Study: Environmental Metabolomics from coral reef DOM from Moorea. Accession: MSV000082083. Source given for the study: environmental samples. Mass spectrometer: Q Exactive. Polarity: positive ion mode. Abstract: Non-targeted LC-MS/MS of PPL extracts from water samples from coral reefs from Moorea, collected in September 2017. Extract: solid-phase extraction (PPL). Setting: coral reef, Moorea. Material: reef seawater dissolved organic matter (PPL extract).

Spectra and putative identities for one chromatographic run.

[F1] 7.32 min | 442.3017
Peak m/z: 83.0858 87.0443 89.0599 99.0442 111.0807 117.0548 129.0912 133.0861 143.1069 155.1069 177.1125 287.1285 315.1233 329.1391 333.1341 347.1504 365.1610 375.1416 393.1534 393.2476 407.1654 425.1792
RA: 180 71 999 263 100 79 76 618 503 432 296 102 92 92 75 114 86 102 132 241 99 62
label: [C6H11+] [C4H7O2+] [C4H9O2+] [C5H7O2+] [C7H11O+] [C5H9O3+] [C7H13O2+] [C6H13O3+] [C8H15O2+] [C9H15O2+] [C8H17O4+] - - - - - - - - [C19H37O8+ (loss of CH7NO)] - -
Call: Ion C20H44NO9+, likely [M+NH4]+ of C20H40O9; structure open.

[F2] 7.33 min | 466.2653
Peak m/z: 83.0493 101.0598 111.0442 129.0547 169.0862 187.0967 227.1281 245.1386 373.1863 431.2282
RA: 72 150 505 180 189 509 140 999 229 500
label: [C5H7O+] [C5H9O2+] [C6H7O2+] [C6H9O3+] [C9H13O3+] [C9H15O4+] [C12H19O4+] [C12H21O5+] [C18H29O8+ (loss of C3H11NO2)] [C21H35O9+ (loss of H2O + NH3)]
Call: Ion C21H40NO10+, likely [M+NH4]+ of C21H36O10; structure open.

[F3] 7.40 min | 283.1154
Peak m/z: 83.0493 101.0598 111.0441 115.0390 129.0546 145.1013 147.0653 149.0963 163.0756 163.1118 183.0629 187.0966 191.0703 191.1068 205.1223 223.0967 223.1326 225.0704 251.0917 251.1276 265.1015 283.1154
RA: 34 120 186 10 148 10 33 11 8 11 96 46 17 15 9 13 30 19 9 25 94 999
label: [C5H7O+] [C5H9O2+] [C6H7O2+] [C5H7O3+] [C6H9O3+] [C11H13+] [C6H11O4+] [C10H13O+] [C10H11O2+] [C11H15O+] [C7H12NaO4+] [C9H15O4+ (loss of C3H5NaO2)] [C11H11O3+ (loss of CH9NaO3)] [C12H15O2+ (loss of H5NaO4)] - [C12H15O4+ (loss of H5NaO2)] - - - - - [C12H20NaO6+ (precursor)]
Call: The ion is C12H20NaO6+. Another ion of the same compound would help confirm this.

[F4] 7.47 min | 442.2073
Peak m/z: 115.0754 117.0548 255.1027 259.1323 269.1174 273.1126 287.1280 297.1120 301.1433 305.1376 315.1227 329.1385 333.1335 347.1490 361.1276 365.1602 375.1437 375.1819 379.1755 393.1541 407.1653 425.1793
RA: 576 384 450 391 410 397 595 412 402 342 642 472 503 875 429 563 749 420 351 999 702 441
label: [C6H11O2+] [C5H9O3+] - [C16H19O3+] - - - [C18H17O4+] [C18H21O4+] - [C18H19O5+] [C19H21O5+] [C18H21O6+] [C19H23O6+ (loss of C2H9NO3)] [C19H21O7+ (loss of C2H11NO2)] [C19H25O7+ (loss of C2H7NO2)] [C20H23O7+ (loss of CH9NO2)] - [C20H27O7+ (loss of CH5NO2)] [C20H25O8+ (loss of CH7NO)] - -
Call: Ion C21H32NO9+, likely [M+NH4]+ of C21H28O9; structure open.

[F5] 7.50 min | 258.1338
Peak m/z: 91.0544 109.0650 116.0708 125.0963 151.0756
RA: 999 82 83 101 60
label: [C7H7+] [C7H9O+] [C5H10NO2+] [C8H13O+] [C9H11O2+]
Call: Tentative composition C12H20NO5+.

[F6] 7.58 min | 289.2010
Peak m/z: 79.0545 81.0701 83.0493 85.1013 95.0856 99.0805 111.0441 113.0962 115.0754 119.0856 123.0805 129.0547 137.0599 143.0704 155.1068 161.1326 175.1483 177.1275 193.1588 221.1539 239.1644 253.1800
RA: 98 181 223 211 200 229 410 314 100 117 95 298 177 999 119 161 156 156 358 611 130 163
label: [C6H7+] [C6H9+] [C5H7O+] [C6H13+] [C7H11+] [C6H11O+] [C6H7O2+] [C7H13O+] [C6H11O2+] [C9H11+] [C8H11O+] [C6H9O3+] [C8H9O2+] [C7H11O3+] [C9H15O2+] [C12H17+] [C13H19+] [C12H17O+] [C13H21O+ (loss of C2H8O4)] [C14H21O2+ (loss of CH8O3)] [C14H23O3+ (loss of CH6O2)] [C15H25O3+ (loss of 2 H2O)]
Call: Ion C15H29O5+, likely [M+H]+ of C15H28O5; structure open.

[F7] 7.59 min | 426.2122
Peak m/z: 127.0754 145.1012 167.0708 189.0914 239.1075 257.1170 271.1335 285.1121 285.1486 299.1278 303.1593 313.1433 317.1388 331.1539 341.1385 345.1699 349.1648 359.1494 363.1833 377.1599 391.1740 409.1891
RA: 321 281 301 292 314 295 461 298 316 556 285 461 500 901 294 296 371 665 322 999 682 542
label: [C7H11O2+] [C11H13+] [C9H11O3+] [C12H13O2+] - - - - [C18H21O3+] [C18H19O4+] [C18H23O4+] [C19H21O4+] [C18H21O5+] [C19H23O5+ (loss of C2H9NO3)] [C20H21O5+ (loss of CH11NO3)] [C20H25O5+ (loss of CH7NO3)] [C19H25O6+ (loss of C2H7NO2)] [C20H23O6+ (loss of CH9NO2)] - [C20H25O7+ (loss of CH7NO)] - -
Call: Ion C21H32NO8+, likely [M+NH4]+ of C21H28O8; structure open.

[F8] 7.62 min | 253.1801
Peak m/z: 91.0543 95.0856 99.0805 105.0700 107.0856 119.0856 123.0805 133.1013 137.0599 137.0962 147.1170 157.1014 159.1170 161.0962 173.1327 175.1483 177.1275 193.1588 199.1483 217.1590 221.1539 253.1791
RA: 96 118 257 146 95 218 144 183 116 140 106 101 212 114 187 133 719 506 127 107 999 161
label: [C7H7+] [C7H11+] [C6H11O+] [C8H9+] [C8H11+] [C9H11+] [C8H11O+] [C10H13+] [C8H9O2+] [C9H13O+] [C11H15+] [C12H13+ (loss of C3H12O3)] [C12H15+ (loss of C3H10O3)] - [C13H17+ (loss of C2H8O3)] [C13H19+ (loss of C2H6O3)] [C12H17O+ (loss of C3H8O2)] [C13H21O+ (loss of C2H4O2)] [C15H19+ (loss of 3 H2O)] [C15H21O+ (loss of 2 H2O)] [C14H21O2+ (loss of CH4O)] [C15H25O3+ (precursor)]
Call: The ion is C15H25O3+.

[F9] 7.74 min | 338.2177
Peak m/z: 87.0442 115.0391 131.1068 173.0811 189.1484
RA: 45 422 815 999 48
label: [C4H7O2+] [C5H7O3+] [C7H15O2+] [C8H13O4+] [C10H21O3+]
Call: Ion C15H32NO7+, likely [M+NH4]+ of C15H28O7; structure open.

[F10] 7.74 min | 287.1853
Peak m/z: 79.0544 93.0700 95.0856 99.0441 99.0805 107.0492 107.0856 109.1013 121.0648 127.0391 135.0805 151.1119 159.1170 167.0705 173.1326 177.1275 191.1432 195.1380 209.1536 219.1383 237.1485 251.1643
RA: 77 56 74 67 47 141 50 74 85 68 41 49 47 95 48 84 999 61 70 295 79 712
label: [C6H7+] [C7H9+] [C7H11+] [C5H7O2+] [C6H11O+] [C7H7O+] [C8H11+] [C8H13+] [C8H9O+] [C6H7O3+] [C9H11O+] [C10H15O+] [C12H15+] - [C13H17+] [C12H17O+] [C13H19O+ (loss of C2H8O4)] [C12H19O2+ (loss of C3H8O3)] [C13H21O2+ (loss of C2H6O3)] [C14H19O2+ (loss of CH8O3)] [C14H21O3+ (loss of CH6O2)] [C15H23O3+ (loss of 2 H2O)]
Call: Ion C15H27O5+, likely [M+H]+ of C15H26O5; structure open.

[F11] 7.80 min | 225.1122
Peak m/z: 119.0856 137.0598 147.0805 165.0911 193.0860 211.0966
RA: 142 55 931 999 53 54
label: [C9H11+] [C8H9O2+ (loss of C4H8O2)] [C10H11O+ (loss of C2H6O3)] [C10H13O2+ (loss of C2H4O2)] [C11H13O3+ (loss of CH4O)] [C11H15O4+ (loss of CH2)]
Call: The ion is C12H17O4+.

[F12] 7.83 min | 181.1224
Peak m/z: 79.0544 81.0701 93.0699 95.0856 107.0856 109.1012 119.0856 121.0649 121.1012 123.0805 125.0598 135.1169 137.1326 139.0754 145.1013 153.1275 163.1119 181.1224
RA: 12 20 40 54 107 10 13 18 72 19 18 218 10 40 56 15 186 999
label: [C6H7+] [C6H9+] [C7H9+ (loss of C4H8O2)] [C7H11+ (loss of C4H6O2)] [C8H11+ (loss of C3H6O2)] [C8H13+ (loss of C3H4O2)] [C9H11+ (loss of C2H6O2)] [C8H9O+ (loss of C3H8O)] [C9H13+ (loss of C2H4O2)] [C8H11O+ (loss of C3H6O)] [C7H9O2+ (loss of C4H8)] [C10H15+ (loss of CH2O2)] [C10H17+ (loss of CO2)] [C8H11O2+ (loss of C3H6)] [C11H13+ (loss of 2 H2O)] [C10H17O+ (loss of CO)] [C11H15O+ (loss of H2O)] [C11H17O2+ (precursor)]
Call: Level 2: Dihydroactinidiolide | C11H16O2 | [M+H]+ | CC1(C)CCCC2(C)OC(=O)C=C12
